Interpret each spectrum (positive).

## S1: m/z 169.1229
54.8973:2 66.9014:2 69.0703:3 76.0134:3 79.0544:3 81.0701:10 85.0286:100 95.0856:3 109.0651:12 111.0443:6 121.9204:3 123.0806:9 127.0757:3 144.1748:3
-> Ion C10H17O2+, likely [M+H]+ of C10H16O2; structure open. Confidence 0.99. Retention 6.0 min.
Fragment ions: m/z 81.0701 C6H9+; m/z 85.0286 C4H5O2+; m/z 109.0651 C7H9O+; m/z 111.0443 C6H7O2+; m/z 123.0806 C8H11O+
Possible structures for C10H16O2 [M+H]+ (probability): diosphenol, CC1=C(O)C(=O)C(C(C)C)CC1, p=0.11; 6-methyl-2-(2-methylpropyl)-2,3-dihydropyran-4-one, CC1=CC(=O)CC(CC(C)C)O1, p=0.09; 2-butyl-6-methyl-2,3-dihydropyran-4-one, CCCCC1CC(=O)C=C(C)O1, p=0.09; 3,6-dimethyl-2-propan-2-yl-2,3-dihydropyran-4-one, CC1=CC(=O)C(C)C(C(C)C)O1, p=0.04; 5-methyl-5-propan-2-ylcyclohexane-1,3-dione, CC(C)C1(C)CC(=O)CC(=O)C1, p=0.04; other, p=0.63

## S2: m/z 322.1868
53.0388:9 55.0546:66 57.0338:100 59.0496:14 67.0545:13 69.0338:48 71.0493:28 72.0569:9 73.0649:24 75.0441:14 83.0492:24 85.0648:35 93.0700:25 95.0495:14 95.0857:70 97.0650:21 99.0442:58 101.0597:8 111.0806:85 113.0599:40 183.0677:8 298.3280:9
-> Ion C14H28NO7+, likely [M+NH4]+ of C14H24O7; structure open. Confidence 0.97. Retention 5.7 min.
Fragment ions: m/z 53.0388 C4H5+; m/z 55.0546 C4H7+; m/z 57.0338 C3H5O+; m/z 59.0496 C3H7O+; m/z 67.0545 C5H7+; m/z 69.0338 C4H5O+; m/z 71.0493 C4H7O+; m/z 73.0649 C4H9O+; m/z 75.0441 C3H7O2+; m/z 83.0492 C5H7O+; m/z 85.0648 C5H9O+; m/z 93.0700 C7H9+; m/z 95.0495 C6H7O+; m/z 95.0857 C7H11+; m/z 97.0650 C6H9O+; m/z 99.0442 C5H7O2+; m/z 101.0597 C5H9O2+; m/z 111.0806 C7H11O+; m/z 113.0599 C6H9O2+
Possible structures for C14H24O7 [M+NH4]+ (probability): OCC(COCC1CO1)(COCC1CO1)COCC1CO1, p=0.07; 1,2,4-tris(oxiran-2-ylmethoxy)pentan-3-ol, CC(OCC1CO1)C(O)C(COCC1CO1)OCC1CO1, p=0.03; other, p=0.90

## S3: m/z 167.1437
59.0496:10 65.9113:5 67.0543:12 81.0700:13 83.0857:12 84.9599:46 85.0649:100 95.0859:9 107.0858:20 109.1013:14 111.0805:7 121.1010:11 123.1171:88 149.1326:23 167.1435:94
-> Composition C11H19O+; not identified further. Confidence 1.00. Retention 5.8 min.
Fragment ions: m/z 59.0496 C3H7O+; m/z 67.0543 C5H7+; m/z 81.0700 C6H9+; m/z 83.0857 C6H11+; m/z 85.0649 C5H9O+; m/z 95.0859 C7H11+; m/z 107.0858 C8H11+; m/z 109.1013 C8H13+; m/z 111.0805 C7H11O+; m/z 121.1010 C9H13+; m/z 123.1171 C9H15+; m/z 149.1326 C11H17+; m/z 167.1435 precursor

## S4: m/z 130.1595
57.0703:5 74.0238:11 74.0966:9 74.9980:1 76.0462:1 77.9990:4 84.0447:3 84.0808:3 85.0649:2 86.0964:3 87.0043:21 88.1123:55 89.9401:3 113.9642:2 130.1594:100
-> Composition C8H20N+; not identified further. Likely class: Organonitrogen compounds. Confidence 1.00. Retention 4.8 min.
Fragment ions: m/z 57.0703 C4H9+; m/z 74.0966 C4H12N+; m/z 86.0964 C5H12N+; m/z 88.1123 C5H14N+; m/z 130.1594 precursor

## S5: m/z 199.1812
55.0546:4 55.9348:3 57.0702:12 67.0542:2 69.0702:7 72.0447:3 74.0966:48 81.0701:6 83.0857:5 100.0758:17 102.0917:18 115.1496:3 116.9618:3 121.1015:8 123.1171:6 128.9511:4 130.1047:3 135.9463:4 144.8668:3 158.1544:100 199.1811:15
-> Composition C11H23N2O+; not identified further. Likely class: Organic carbonic acids and derivatives. Confidence 0.99. Retention 6.2 min.
Fragment ions: m/z 55.0546 C4H7+; m/z 57.0702 C4H9+; m/z 69.0702 C5H9+; m/z 74.0966 C4H12N+; m/z 81.0701 C6H9+; m/z 83.0857 C6H11+; m/z 100.0758 C5H10NO+; m/z 102.0917 C5H12NO+; m/z 121.1015 C9H13+; m/z 123.1171 C9H15+; m/z 158.1544 C9H20NO+; m/z 199.1811 precursor

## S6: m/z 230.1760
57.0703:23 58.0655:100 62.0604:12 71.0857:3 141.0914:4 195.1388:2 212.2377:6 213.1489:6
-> Composition C12H24NO3+; not identified further. Confidence 0.96. Retention 6.3 min.
Fragment ions: m/z 57.0703 C4H9+; m/z 58.0655 C3H8N+; m/z 62.0604 C2H8NO+; m/z 213.1489 C12H21O3+

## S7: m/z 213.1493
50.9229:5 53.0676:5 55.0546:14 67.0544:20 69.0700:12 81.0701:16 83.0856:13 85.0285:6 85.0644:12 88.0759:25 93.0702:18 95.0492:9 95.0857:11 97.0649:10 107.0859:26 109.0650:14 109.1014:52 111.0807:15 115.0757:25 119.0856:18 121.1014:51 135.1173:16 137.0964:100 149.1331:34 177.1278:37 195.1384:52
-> Ion C12H21O3+, likely [M+H]+ of C12H20O3; structure open. Confidence 0.90. Retention 5.5 min.
Fragment ions: m/z 55.0546 C4H7+; m/z 67.0544 C5H7+; m/z 69.0700 C5H9+; m/z 81.0701 C6H9+; m/z 83.0856 C6H11+; m/z 85.0285 C4H5O2+; m/z 85.0644 C5H9O+; m/z 93.0702 C7H9+; m/z 95.0492 C6H7O+; m/z 95.0857 C7H11+; m/z 97.0649 C6H9O+; m/z 107.0859 C8H11+; m/z 109.0650 C7H9O+; m/z 109.1014 C8H13+; m/z 111.0807 C7H11O+; m/z 115.0757 C6H11O2+; m/z 119.0856 C9H11+; m/z 121.1014 C9H13+; m/z 135.1173 C10H15+; m/z 137.0964 C9H13O+; m/z 149.1331 C11H17+; m/z 177.1278 C12H17O+; m/z 195.1384 C12H19O2+

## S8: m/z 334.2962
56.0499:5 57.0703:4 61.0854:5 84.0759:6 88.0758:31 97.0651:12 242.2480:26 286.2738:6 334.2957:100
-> Composition C18H40NO4+; not identified further. Likely class: Organonitrogen compounds. Confidence 0.97. Retention 6.1 min.
Fragment ions: m/z 56.0499 C3H6N+; m/z 57.0703 C4H9+; m/z 88.0758 C4H10NO+; m/z 97.0651 C6H9O+; m/z 242.2480 C15H32NO+; m/z 286.2738 C17H36NO2+; m/z 334.2957 precursor

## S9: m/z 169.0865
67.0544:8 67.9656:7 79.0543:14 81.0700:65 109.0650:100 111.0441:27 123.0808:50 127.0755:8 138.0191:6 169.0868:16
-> Ion C9H13O3+, likely [M+H]+ of C9H12O3; structure open. Confidence 0.95. Retention 5.2 min.
Fragment ions: m/z 67.0544 C5H7+; m/z 79.0543 C6H7+; m/z 81.0700 C6H9+; m/z 109.0650 C7H9O+; m/z 111.0441 C6H7O2+; m/z 123.0808 C8H11O+; m/z 127.0755 C7H11O2+; m/z 169.0868 precursor
Possible structures for C9H12O3 [M+H]+ (probability): 3-methyl-2-(3-oxobutyl)-2H-furan-5-one, CC(=O)CCC1OC(=O)C=C1C, p=0.40; 3,5-dimethyl-5-(2-oxopropyl)furan-2-one, CC(=O)CC1(C)C=C(C)C(=O)O1, p=0.10; CC(=O)CCC1=C(C)COC1=O (in silico), p=0.05; other, p=0.45

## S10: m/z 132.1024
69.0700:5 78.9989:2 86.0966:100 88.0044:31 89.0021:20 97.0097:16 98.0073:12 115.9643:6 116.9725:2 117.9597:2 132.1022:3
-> Ion C6H14NO2+, likely [M+H]+ of C6H13NO2; structure open. Likely class: Carboxylic acids and derivatives. Confidence 1.00. Retention 5.7 min.
Fragment ions: m/z 69.0700 C5H9+; m/z 86.0966 C5H12N+; m/z 132.1022 precursor
Possible structures for C6H13NO2 [M+H]+ (probability): Leucine, CC(C)CC(N)C(=O)O, p=0.13; Isoleucine, CCC(C)C(N)C(=O)O, p=0.06; Norleucine, CCCCC(N)C(=O)O, p=0.04; other, p=0.77

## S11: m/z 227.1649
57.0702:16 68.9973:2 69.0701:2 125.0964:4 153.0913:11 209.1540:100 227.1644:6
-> Composition C13H23O3+; not identified further. Confidence 1.00. Retention 5.6 min.
Fragment ions: m/z 57.0702 C4H9+; m/z 125.0964 C8H13O+; m/z 153.0913 C9H13O2+; m/z 209.1540 C13H21O2+; m/z 227.1644 precursor

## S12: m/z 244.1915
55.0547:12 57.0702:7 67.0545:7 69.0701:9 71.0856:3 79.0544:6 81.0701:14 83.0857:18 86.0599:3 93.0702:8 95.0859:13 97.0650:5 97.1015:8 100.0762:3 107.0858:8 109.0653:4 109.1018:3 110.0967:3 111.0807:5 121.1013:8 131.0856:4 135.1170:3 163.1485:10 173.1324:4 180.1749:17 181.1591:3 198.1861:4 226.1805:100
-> Composition C13H26NO3+; not identified further. This ion alone may not settle the call. Confidence 0.98. Retention 5.5 min.
Fragment ions: m/z 55.0547 C4H7+; m/z 57.0702 C4H9+; m/z 67.0545 C5H7+; m/z 69.0701 C5H9+; m/z 79.0544 C6H7+; m/z 81.0701 C6H9+; m/z 83.0857 C6H11+; m/z 93.0702 C7H9+; m/z 95.0859 C7H11+; m/z 97.0650 C6H9O+; m/z 97.1015 C7H13+; m/z 107.0858 C8H11+; m/z 109.0653 C7H9O+; m/z 111.0807 C7H11O+; m/z 121.1013 C9H13+; m/z 131.0856 C10H11+; m/z 163.1485 C12H19+; m/z 180.1749 C12H22N+; m/z 198.1861 C12H24NO+; m/z 226.1805 C13H24NO2+

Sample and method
Mass spectrometer: Q Exactive
Sample: run type: blank
Project: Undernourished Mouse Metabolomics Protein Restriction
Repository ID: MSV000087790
